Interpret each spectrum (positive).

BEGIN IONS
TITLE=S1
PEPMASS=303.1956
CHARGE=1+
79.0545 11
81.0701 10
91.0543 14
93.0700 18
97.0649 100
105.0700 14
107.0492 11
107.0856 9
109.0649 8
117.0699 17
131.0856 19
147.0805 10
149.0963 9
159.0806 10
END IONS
Peaks explained: 131.0856 C10H11+, 117.0699 C9H9+, 97.0649 C6H9O+, 93.0700 C7H9+. C19H27O3+; most likely C19H26O3 as [M+H]+. No structure assigned. (p = 0.84). Observed at 624 s.

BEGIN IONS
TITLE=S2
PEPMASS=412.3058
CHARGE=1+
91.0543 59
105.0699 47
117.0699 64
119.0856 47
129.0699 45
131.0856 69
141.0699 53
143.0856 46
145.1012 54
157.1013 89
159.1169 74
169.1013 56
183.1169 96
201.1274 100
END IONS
Main product ions: 201.1274 C14H17O+, 183.1169 C14H15+. The ion is C23H42NO5+. (p = 0.91). Observed at 622 s.

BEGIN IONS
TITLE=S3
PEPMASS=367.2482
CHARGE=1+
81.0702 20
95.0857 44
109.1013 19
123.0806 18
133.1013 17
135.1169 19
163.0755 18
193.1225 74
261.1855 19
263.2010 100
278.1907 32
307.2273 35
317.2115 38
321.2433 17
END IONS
Fragment formulas: 317.2115 C20H29O3+, 263.2010 C17H27O2+, 193.1225 C12H17O2+, 95.0857 C7H11+. The ion is C21H35O5+. (p = 0.98). Observed at 620 s.

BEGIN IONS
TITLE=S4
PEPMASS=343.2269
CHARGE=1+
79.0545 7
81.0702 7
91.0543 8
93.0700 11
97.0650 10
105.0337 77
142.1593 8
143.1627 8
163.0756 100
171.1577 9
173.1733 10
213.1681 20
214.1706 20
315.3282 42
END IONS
Assigned ions: 163.0756 C10H11O2+, 105.0337 C7H5O+. The ion is C22H31O3+. (p = 0.98). Observed at 623 s.

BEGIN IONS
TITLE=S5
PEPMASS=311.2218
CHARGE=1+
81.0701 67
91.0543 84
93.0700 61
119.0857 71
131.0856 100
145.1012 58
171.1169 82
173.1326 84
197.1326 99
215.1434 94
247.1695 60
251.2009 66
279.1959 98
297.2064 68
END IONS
Peaks explained: 279.1959 C17H27O3+, 215.1434 C15H19O+, 197.1326 C15H17+, 131.0856 C10H11+. The ion is C18H31O4+. (p = 1.00). Observed at 624 s.

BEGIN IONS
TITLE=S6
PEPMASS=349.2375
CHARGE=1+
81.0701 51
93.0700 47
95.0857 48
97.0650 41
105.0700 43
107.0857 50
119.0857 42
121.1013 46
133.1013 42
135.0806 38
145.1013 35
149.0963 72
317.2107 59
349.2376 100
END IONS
Peaks explained: 317.2107 C20H29O3+, 149.0963 C10H13O+, 107.0857 C8H11+, 95.0857 C7H11+, 93.0700 C7H9+, 81.0701 C6H9+. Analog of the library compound (CC(=O)OCC(=CC(=O)O)CCC1=C(C)CC(=O)C2C(C)(C)CCCC12C); mass difference -27.9949, -CO. Formula C21H32O4, [M+H]+. The formula is firmer than the structure. Observed at 624 s.

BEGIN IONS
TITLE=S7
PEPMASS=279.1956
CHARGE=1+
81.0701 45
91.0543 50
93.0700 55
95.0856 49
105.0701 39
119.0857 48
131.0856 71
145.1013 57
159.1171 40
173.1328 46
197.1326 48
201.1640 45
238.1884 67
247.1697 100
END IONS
Assigned ions: 247.1697 C16H23O2+, 131.0856 C10H11+, 93.0700 C7H9+. The ion is C17H27O3+. (p = 1.00). Observed at 625 s.

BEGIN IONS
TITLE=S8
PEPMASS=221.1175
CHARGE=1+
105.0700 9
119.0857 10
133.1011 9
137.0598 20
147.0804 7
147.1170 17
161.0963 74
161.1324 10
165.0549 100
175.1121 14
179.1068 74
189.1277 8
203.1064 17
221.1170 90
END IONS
Fragment formulas: 165.0549 C9H9O3+, 161.0963 C11H13O+. The ion is C13H17O3+. (p = 1.00). Observed at 619 s.

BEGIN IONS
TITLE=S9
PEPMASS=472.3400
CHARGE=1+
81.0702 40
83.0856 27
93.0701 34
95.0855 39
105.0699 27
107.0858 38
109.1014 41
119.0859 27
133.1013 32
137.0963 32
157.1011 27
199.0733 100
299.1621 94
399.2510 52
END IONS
The ion is C27H47NNaO4+. Another ion of the same compound would help confirm this. (p = 0.90). Observed at 622 s.

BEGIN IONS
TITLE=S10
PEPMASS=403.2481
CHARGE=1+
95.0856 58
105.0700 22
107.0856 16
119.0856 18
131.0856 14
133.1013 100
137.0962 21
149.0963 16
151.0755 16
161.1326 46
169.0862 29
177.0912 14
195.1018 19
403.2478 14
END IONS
Assigned ions: 169.0862 C9H13O3+, 161.1326 C12H17+, 95.0856 C7H11+. The ion is C24H35O5+. (p = 1.00). Observed at 625 s.

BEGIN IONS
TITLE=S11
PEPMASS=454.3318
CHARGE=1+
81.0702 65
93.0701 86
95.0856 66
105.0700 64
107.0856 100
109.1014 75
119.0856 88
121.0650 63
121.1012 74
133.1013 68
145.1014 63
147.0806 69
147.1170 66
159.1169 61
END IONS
Fragment formulas: 119.0856 C9H11+, 109.1014 C8H13+, 107.0856 C8H11+, 93.0701 C7H9+. The ion is C29H44NO3+. (p = 0.99). Observed at 621 s.

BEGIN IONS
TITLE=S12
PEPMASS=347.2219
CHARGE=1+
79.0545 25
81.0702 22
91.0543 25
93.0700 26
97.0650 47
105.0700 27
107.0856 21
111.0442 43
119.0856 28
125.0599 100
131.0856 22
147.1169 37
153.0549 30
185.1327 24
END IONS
Peaks explained: 125.0599 C7H9O2+, 97.0650 C6H9O+. C21H31O4+; most likely C21H30O4 as [M+H]+. No structure assigned. (p = 0.78). Observed at 625 s.

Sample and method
Source given for the study: Ocean Environmental Samples
MS platform: Q Exactive
Method: Q Exactive
Data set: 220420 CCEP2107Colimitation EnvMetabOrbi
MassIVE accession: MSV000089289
